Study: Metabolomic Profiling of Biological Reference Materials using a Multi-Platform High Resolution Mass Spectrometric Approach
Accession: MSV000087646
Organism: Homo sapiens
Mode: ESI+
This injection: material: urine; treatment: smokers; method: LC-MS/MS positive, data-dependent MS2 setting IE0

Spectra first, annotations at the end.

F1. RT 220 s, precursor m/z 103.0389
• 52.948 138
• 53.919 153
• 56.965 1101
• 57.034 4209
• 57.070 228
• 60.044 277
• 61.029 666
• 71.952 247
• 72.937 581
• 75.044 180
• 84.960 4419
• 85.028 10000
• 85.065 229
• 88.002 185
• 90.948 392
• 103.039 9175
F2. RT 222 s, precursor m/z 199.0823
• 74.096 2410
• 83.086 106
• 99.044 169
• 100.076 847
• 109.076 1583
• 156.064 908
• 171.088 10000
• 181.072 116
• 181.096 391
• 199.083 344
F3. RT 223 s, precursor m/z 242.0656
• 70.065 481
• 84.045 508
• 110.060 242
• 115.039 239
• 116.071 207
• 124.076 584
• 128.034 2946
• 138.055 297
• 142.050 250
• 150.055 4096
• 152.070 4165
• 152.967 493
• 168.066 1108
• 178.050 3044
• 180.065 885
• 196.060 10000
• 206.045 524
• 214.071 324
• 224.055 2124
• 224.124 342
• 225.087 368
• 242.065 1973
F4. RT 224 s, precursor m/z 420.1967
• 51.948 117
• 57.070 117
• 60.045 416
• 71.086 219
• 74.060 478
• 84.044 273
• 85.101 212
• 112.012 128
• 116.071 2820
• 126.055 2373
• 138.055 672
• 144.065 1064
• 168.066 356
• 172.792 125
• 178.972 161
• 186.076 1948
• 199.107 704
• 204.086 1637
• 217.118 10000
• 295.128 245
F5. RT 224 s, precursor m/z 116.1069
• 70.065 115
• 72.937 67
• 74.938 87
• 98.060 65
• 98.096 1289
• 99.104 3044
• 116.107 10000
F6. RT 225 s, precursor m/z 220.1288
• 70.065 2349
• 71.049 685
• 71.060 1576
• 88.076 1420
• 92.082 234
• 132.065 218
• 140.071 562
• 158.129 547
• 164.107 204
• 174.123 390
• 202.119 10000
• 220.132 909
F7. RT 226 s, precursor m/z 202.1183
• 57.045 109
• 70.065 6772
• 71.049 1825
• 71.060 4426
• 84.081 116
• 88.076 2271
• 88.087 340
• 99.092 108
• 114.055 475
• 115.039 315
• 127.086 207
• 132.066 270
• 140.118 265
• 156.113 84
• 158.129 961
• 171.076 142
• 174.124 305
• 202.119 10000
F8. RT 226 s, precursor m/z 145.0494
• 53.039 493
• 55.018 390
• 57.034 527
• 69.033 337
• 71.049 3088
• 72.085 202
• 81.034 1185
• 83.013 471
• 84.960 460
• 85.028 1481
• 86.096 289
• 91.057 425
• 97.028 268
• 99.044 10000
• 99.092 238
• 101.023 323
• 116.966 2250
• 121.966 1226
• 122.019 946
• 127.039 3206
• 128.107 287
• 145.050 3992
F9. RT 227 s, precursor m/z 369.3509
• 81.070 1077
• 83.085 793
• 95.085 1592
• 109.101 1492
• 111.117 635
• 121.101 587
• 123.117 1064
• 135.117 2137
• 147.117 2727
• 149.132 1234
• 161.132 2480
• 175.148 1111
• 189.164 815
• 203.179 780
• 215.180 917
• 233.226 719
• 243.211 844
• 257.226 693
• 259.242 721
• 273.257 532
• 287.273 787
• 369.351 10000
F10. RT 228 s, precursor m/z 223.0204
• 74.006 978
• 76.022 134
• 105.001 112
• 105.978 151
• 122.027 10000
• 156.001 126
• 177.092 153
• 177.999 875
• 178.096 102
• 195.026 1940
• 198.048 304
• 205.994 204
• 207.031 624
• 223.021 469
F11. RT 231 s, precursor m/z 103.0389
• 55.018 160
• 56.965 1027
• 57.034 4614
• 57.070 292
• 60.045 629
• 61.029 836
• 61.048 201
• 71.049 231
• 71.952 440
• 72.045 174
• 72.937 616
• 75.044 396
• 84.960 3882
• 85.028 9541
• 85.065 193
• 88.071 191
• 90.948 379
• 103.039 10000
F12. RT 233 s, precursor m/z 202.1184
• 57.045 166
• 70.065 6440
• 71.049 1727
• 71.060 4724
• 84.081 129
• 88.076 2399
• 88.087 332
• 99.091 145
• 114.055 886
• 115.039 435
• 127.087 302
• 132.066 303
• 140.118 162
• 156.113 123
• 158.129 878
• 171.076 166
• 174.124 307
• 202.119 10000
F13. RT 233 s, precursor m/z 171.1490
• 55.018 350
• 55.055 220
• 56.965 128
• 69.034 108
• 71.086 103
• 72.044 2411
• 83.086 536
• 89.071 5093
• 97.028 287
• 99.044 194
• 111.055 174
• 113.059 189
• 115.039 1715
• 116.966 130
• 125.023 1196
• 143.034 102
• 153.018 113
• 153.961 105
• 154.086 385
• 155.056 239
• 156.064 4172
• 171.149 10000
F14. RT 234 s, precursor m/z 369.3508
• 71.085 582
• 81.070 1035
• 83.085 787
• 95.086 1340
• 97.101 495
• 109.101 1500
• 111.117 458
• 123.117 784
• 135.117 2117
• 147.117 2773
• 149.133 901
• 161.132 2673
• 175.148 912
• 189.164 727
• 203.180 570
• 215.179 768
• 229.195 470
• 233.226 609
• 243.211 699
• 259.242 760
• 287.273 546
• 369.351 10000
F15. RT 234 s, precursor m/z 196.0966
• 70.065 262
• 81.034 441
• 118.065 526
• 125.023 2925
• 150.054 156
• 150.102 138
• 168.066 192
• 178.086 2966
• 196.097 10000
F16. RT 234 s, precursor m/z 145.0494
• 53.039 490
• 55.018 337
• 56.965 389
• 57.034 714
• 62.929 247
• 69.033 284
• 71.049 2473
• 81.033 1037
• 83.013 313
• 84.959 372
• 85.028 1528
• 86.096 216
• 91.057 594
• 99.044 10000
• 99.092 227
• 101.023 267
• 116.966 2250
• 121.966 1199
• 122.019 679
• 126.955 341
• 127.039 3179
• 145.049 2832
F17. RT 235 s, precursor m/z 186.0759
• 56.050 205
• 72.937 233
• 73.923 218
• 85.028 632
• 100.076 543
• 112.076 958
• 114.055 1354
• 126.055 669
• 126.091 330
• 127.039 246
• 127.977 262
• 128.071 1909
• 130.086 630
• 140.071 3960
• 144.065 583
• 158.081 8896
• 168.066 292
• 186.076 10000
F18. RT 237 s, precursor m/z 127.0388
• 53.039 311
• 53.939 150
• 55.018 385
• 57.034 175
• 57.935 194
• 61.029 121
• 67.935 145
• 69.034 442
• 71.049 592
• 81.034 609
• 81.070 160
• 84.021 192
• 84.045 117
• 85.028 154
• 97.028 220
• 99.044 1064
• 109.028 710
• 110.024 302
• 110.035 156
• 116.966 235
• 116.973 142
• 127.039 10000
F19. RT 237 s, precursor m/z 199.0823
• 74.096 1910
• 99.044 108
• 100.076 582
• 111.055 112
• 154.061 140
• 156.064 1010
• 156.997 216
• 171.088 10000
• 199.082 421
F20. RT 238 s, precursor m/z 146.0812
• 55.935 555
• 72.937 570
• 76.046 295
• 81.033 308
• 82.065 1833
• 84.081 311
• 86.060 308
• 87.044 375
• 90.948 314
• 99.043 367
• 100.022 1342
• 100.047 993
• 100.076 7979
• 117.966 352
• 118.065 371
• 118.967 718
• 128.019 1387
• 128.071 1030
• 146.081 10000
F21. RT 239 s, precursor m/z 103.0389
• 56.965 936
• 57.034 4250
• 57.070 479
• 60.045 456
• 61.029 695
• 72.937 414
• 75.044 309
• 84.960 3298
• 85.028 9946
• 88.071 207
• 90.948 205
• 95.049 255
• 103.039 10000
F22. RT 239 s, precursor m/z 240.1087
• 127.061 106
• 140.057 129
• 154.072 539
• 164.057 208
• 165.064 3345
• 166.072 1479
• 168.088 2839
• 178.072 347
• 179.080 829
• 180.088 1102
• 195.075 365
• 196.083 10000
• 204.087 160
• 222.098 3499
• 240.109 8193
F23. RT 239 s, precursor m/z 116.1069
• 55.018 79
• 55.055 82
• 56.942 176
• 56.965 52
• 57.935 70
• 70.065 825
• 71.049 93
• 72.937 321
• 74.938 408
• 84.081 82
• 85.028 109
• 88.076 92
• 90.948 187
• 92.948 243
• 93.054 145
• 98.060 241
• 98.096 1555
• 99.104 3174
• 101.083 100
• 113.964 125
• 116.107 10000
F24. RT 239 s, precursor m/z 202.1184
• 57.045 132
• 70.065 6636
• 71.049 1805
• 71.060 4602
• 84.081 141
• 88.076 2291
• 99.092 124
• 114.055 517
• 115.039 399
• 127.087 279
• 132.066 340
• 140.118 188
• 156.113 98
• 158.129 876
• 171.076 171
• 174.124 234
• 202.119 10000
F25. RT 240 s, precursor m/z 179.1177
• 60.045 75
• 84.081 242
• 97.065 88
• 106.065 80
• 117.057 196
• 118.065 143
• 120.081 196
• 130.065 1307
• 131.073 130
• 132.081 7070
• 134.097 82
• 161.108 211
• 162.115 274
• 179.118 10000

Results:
F1 (103.0389): Likely formula C4H6O3 ([M+H]+, ion C4H7O3+).
Candidates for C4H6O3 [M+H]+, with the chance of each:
Acetoacetic acid, CC(=O)CC(=O)O 9%
O=C1CC(O)CO1 6%
3,4-dihydroxybut-3-en-2-one, CC(=O)C(O)=CO 5%
none of these 80%
Peak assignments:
m/z 57.034 C3H5O+ loss of CH2O2
m/z 61.029 C2H5O2+ loss of C2H2O
m/z 85.028 C4H5O2+ loss of H2O
m/z 103.039 precursor
F2 (199.0823): Likely formula C7H10N4O3 ([M+H]+, ion C7H11N4O3+). Likely class: Diazines.
Candidates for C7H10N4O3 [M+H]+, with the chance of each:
6-Amino-5-(N-methylformylamino)-1-methyluracil, CN(C=O)c1c(N)n(C)c(=O)[nH]c1=O 23%
none of these 77%
Peak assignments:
m/z 100.076 C5H10NO+ loss of C2HN3O2
m/z 109.076 C6H9N2+ loss of CH2N2O3
m/z 171.088 C6H11N4O2+ loss of CO
m/z 199.083 precursor
F3 (242.0656): The ion is C10H12NO6+. Likely class: Carboxylic acids and derivatives.
Peak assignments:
m/z 70.065 C4H8N+
m/z 84.045 C4H6NO+
m/z 124.076 C7H10NO+
m/z 128.034 C5H6NO3+
m/z 150.055 C8H8NO2+ loss of C2H4O4
m/z 152.070 C8H10NO2+ loss of C2H2O4
m/z 168.066 C8H10NO3+ loss of C2H2O3
m/z 178.050 C9H8NO3+ loss of CH2O2 + H2O
m/z 180.065 C9H10NO3+ loss of CH2O3
m/z 196.060 C9H10NO4+ loss of CH2O2
m/z 206.045 C10H8NO4+ loss of 2 H2O
m/z 224.055 C10H10NO5+ loss of H2O
m/z 242.065 precursor
F4 (420.1967): Likely formula C17H29N3O9 ([M+H]+, ion C17H30N3O9+). Likely class: Organooxygen compounds.
Candidates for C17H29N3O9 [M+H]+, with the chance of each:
CC(=O)NC1C(OC(C)C(N)C(=O)N2CCCC2C(=O)O)OC(CO)C(O)C1O (in silico) 20%
none of these 80%
Peak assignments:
m/z 60.045 C2H6NO+
m/z 74.060 C3H8NO+
m/z 116.071 C5H10NO2+
m/z 126.055 C6H8NO2+
m/z 138.055 C7H8NO2+
m/z 144.065 C6H10NO3+
m/z 186.076 C8H12NO4+
m/z 199.107 C9H15N2O3+
m/z 204.086 C8H14NO5+
m/z 217.118 C9H17N2O4+
F5 (116.1069): The ion is C6H14NO+.
Peak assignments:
m/z 98.096 C6H12N+ loss of H2O
m/z 116.107 precursor
F6 (220.1288): Likely formula C8H17N3O4 ([M+H]+, ion C8H18N3O4+). Likely class: Carboxylic acids and derivatives.
Peak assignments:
m/z 70.065 C4H8N+
m/z 71.049 C4H7O+
m/z 71.060 C3H7N2+
m/z 88.076 C4H10NO+
m/z 140.071 C7H10NO2+ loss of CH8N2O2
m/z 158.129 C7H16N3O+ loss of CH2O3
m/z 202.119 C8H16N3O3+ loss of H2O
F7 (202.1183): Tentative: 2-Oxo-5-(3,3-dimethylguanidine-1-yl)pentanoic acid (C8H15N3O3, [M+H]+), CN(C)C(=N)NCCCC(=O)C(=O)O, or a close isomer. Possibly an in-source product of F6.
Peak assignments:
m/z 70.065 C4H8N+
m/z 71.060 C3H7N2+
m/z 88.087 C3H10N3+
m/z 114.055 C5H8NO2+ loss of C3H8N2O
m/z 115.039 C5H7O3+ loss of C3H9N3
m/z 140.118 C7H14N3+ loss of CH2O3
m/z 158.129 C7H16N3O+ loss of CO2
m/z 174.124 C7H16N3O2+ loss of CO
m/z 202.119 precursor
F8 (145.0494): The ion is C6H9O4+.
Peak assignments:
m/z 53.039 C4H5+ loss of C2H4O4
m/z 57.034 C3H5O+ loss of C3H4O3
m/z 71.049 C4H7O+ loss of C2H2O3
m/z 81.034 C5H5O+ loss of CH2O2 + H2O
m/z 83.013 C4H3O2+ loss of C2H6O2
m/z 85.028 C4H5O2+ loss of C2H4O2
m/z 99.044 C5H7O2+ loss of CH2O2
m/z 127.039 C6H7O3+ loss of H2O
m/z 145.050 precursor
F9 (369.3509): The ion is C27H45+. Likely class: Steroids and steroid derivatives.
Peak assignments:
m/z 81.070 C6H9+
m/z 83.085 C6H11+
m/z 95.085 C7H11+
m/z 109.101 C8H13+
m/z 111.117 C8H15+
m/z 121.101 C9H13+
m/z 123.117 C9H15+
m/z 135.117 C10H15+
m/z 147.117 C11H15+
m/z 149.132 C11H17+
m/z 161.132 C12H17+
m/z 175.148 C13H19+
m/z 189.164 C14H21+
m/z 203.179 C15H23+
m/z 215.180 C16H23+
m/z 233.226 C17H29+
m/z 243.211 C18H27+
m/z 257.226 C19H29+
m/z 259.242 C19H31+
m/z 273.257 C20H33+ loss of C7H12
m/z 287.273 C21H35+ loss of C6H10
m/z 369.351 precursor
F10 (223.0204): The ion is C6H11N2O3S2+. Likely class: Carboxylic acids and derivatives.
Candidates, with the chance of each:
Cystine, NC(CSSCC(N)C(=O)O)C(=O)O as [M+H-H2O]+ 30%
7-amino-6-oxo-1,2,5-dithiazocane-4-carboxylic acid, NC1CSSCC(C(=O)O)NC1=O as [M+H]+ 14%
3,8-diamino-1,5,6-oxadithionane-2,9-dione, NC1CSSCC(N)C(=O)OC1=O as [M+H]+ 4%
none of these 52%
Peak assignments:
m/z 74.006 C2H4NS+
m/z 122.027 C3H8NO2S+
m/z 177.999 C5H8NO2S2+ loss of CH3NO
m/z 195.026 C5H11N2O2S2+ loss of CO
m/z 223.021 precursor
F11 (103.0389): Likely formula C4H6O3 ([M+H]+, ion C4H7O3+).
Candidates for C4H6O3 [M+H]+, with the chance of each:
Acetoacetic acid, CC(=O)CC(=O)O 9%
O=C1CC(O)CO1 6%
3,4-dihydroxybut-3-en-2-one, CC(=O)C(O)=CO 5%
none of these 80%
Peak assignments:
m/z 57.034 C3H5O+ loss of CH2O2
m/z 61.029 C2H5O2+ loss of C2H2O
m/z 75.044 C3H7O2+ loss of CO
m/z 85.028 C4H5O2+ loss of H2O
m/z 103.039 precursor
F12 (202.1184): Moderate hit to 2-Oxo-5-(3,3-dimethylguanidine-1-yl)pentanoic acid, CN(C)C(=N)NCCCC(=O)C(=O)O; C8H15N3O3 as [M+H]+. The formula is firmer than the structure.
Peak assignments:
m/z 70.065 C4H8N+
m/z 71.060 C3H7N2+
m/z 88.087 C3H10N3+
m/z 114.055 C5H8NO2+ loss of C3H8N2O
m/z 115.039 C5H7O3+ loss of C3H9N3
m/z 140.118 C7H14N3+ loss of CH2O3
m/z 158.129 C7H16N3O+ loss of CO2
m/z 174.124 C7H16N3O2+ loss of CO
m/z 202.119 precursor
F13 (171.1490): Likely formula C9H18N2O ([M+H]+, ion C9H19N2O+).
Candidates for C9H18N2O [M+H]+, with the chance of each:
3-Cyclohexyl-1,1-dimethylurea, CN(C)C(=O)NC1CCCCC1 10%
none of these 90%
Peak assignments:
m/z 55.018 C3H3O+
m/z 55.055 C4H7+
m/z 72.044 C3H6NO+ loss of C6H13N
m/z 83.086 C6H11+ loss of C3H8N2O
m/z 89.071 C3H9N2O+ loss of C6H10
m/z 171.149 precursor
F14 (369.3508): The ion is C27H45+. Likely class: Steroids and steroid derivatives.
Peak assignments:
m/z 71.085 C5H11+
m/z 81.070 C6H9+
m/z 83.085 C6H11+
m/z 95.086 C7H11+
m/z 97.101 C7H13+
m/z 109.101 C8H13+
m/z 111.117 C8H15+
m/z 123.117 C9H15+
m/z 135.117 C10H15+
m/z 147.117 C11H15+
m/z 149.133 C11H17+
m/z 161.132 C12H17+
m/z 175.148 C13H19+
m/z 189.164 C14H21+
m/z 203.180 C15H23+
m/z 215.179 C16H23+
m/z 229.195 C17H25+
m/z 233.226 C17H29+
m/z 243.211 C18H27+
m/z 259.242 C19H31+
m/z 287.273 C21H35+ loss of C6H10
m/z 369.351 precursor
F15 (196.0966): Likely formula C10H13NO3 ([M+H]+, ion C10H14NO3+).
Peak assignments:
m/z 70.065 C4H8N+
m/z 81.034 C5H5O+
m/z 118.065 C8H8N+ loss of C2H6O3
m/z 125.023 C6H5O3+ loss of C4H9N
m/z 150.054 C8H8NO2+ loss of C2H6O
m/z 168.066 C8H10NO3+ loss of C2H4
m/z 178.086 C10H12NO2+ loss of H2O
m/z 196.097 precursor
F16 (145.0494): The ion is C6H9O4+.
Peak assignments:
m/z 53.039 C4H5+ loss of C2H4O4
m/z 57.034 C3H5O+ loss of C3H4O3
m/z 71.049 C4H7O+ loss of C2H2O3
m/z 81.033 C5H5O+ loss of CH2O2 + H2O
m/z 85.028 C4H5O2+ loss of C2H4O2
m/z 99.044 C5H7O2+ loss of CH2O2
m/z 127.039 C6H7O3+ loss of H2O
m/z 145.049 precursor
F17 (186.0759): The ion is C8H12NO4+.
Peak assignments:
m/z 85.028 C4H5O2+
m/z 100.076 C5H10NO+ loss of C3H2O3
m/z 112.076 C6H10NO+ loss of C2H2O3
m/z 114.055 C5H8NO2+ loss of C3H4O2
m/z 126.055 C6H8NO2+ loss of C2H4O2
m/z 128.071 C6H10NO2+ loss of C2H2O2
m/z 130.086 C6H12NO2+ loss of C2O2
m/z 140.071 C7H10NO2+ loss of CH2O2
m/z 144.065 C6H10NO3+ loss of C2H2O
m/z 158.081 C7H12NO3+ loss of CO
m/z 186.076 precursor
F18 (127.0388): The ion is C6H7O3+.
Peak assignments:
m/z 53.039 C4H5+ loss of C2H2O3
m/z 55.018 C3H3O+ loss of C3H4O2
m/z 57.034 C3H5O+ loss of C3H2O2
m/z 61.029 C2H5O2+ loss of C4H2O
m/z 69.034 C4H5O+ loss of C2H2O2
m/z 71.049 C4H7O+ loss of C2O2
m/z 81.034 C5H5O+ loss of CH2O2
m/z 85.028 C4H5O2+ loss of C2H2O
m/z 97.028 C5H5O2+ loss of CH2O
m/z 99.044 C5H7O2+ loss of CO
m/z 109.028 C6H5O2+ loss of H2O
m/z 127.039 precursor
F19 (199.0823): Likely formula C7H10N4O3 ([M+H]+, ion C7H11N4O3+). Likely class: Diazines.
Candidates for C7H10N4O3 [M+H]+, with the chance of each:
6-Amino-5-(N-methylformylamino)-1-methyluracil, CN(C=O)c1c(N)n(C)c(=O)[nH]c1=O 23%
none of these 77%
Peak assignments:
m/z 100.076 C5H10NO+ loss of C2HN3O2
m/z 156.064 C5H8N4O2+•
m/z 171.088 C6H11N4O2+ loss of CO
m/z 199.082 precursor
F20 (146.0812): Likely formula C6H11NO3 ([M+H]+, ion C6H12NO3+). Likely class: Carboxylic acids and derivatives.
Candidates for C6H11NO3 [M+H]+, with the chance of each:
O=C(O)C1CCC(O)CN1 7%
O=C(O)C1CC(O)CCN1 5%
none of these 88%
Peak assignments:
m/z 82.065 C5H8N+ loss of CH2O2 + H2O
m/z 87.044 C4H7O2+ loss of C2H5NO
m/z 99.043 C5H7O2+ loss of CH5NO
m/z 100.076 C5H10NO+ loss of CH2O2
m/z 128.071 C6H10NO2+ loss of H2O
m/z 146.081 precursor
F21 (103.0389): Likely formula C4H6O3 ([M+H]+, ion C4H7O3+).
Candidates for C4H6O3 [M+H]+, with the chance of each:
Acetoacetic acid, CC(=O)CC(=O)O 9%
O=C1CC(O)CO1 6%
3,4-dihydroxybut-3-en-2-one, CC(=O)C(O)=CO 5%
none of these 80%
Peak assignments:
m/z 57.034 C3H5O+ loss of CH2O2
m/z 61.029 C2H5O2+ loss of C2H2O
m/z 85.028 C4H5O2+ loss of H2O
m/z 103.039 precursor
F22 (240.1087): Level 2: Dihydrobiopterin | C9H13N5O3 | [M+H]+ | CC(O)C(O)C1=Nc2c([nH]c(N)nc2=O)NC1. Class: Pteridines and derivatives.
Peak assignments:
m/z 127.061 C4H7N4O+
m/z 154.072 C5H8N5O+ loss of C4H6O2
m/z 164.057 C6H6N5O+ (piece *C1=Nc2c([nH]c(N)nc2=O)NC1)
m/z 165.064 C6H7N5O+•
m/z 166.072 C6H8N5O+ (piece *C1=Nc2c([nH]c(N)nc2=O)NC1)
m/z 168.088 C6H10N5O+ loss of C3H4O2
m/z 178.072 C7H8N5O+ loss of C2H6O2
m/z 180.088 C7H10N5O+ loss of C2H4O2
m/z 196.083 C7H10N5O2+ loss of C2H4O
m/z 204.087 C9H10N5O+ loss of 2 H2O
m/z 222.098 C9H12N5O2+ loss of H2O
m/z 240.109 precursor
F23 (116.1069): The ion is C6H14NO+.
Peak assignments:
m/z 70.065 C4H8N+ loss of C2H6O
m/z 98.096 C6H12N+ loss of H2O
m/z 116.107 precursor
F24 (202.1184): Level 3: C8H15N3O3 | [M+H]+ | 2-Oxo-5-(3,3-dimethylguanidine-1-yl)pentanoic acid or isomer | CN(C)C(=N)NCCCC(=O)C(=O)O.
Peak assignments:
m/z 70.065 C4H8N+
m/z 71.060 C3H7N2+
m/z 114.055 C5H8NO2+ loss of C3H8N2O
m/z 115.039 C5H7O3+ loss of C3H9N3
m/z 140.118 C7H14N3+ loss of CH2O3
m/z 158.129 C7H16N3O+ loss of CO2
m/z 174.124 C7H16N3O2+ loss of CO
m/z 202.119 precursor
F25 (179.1177): The ion is C10H15N2O+. Likely class: Pyridines and derivatives.
Peak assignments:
m/z 130.065 C9H8N+ loss of CH7NO
m/z 132.081 C9H10N+ loss of CH5NO
m/z 179.118 precursor
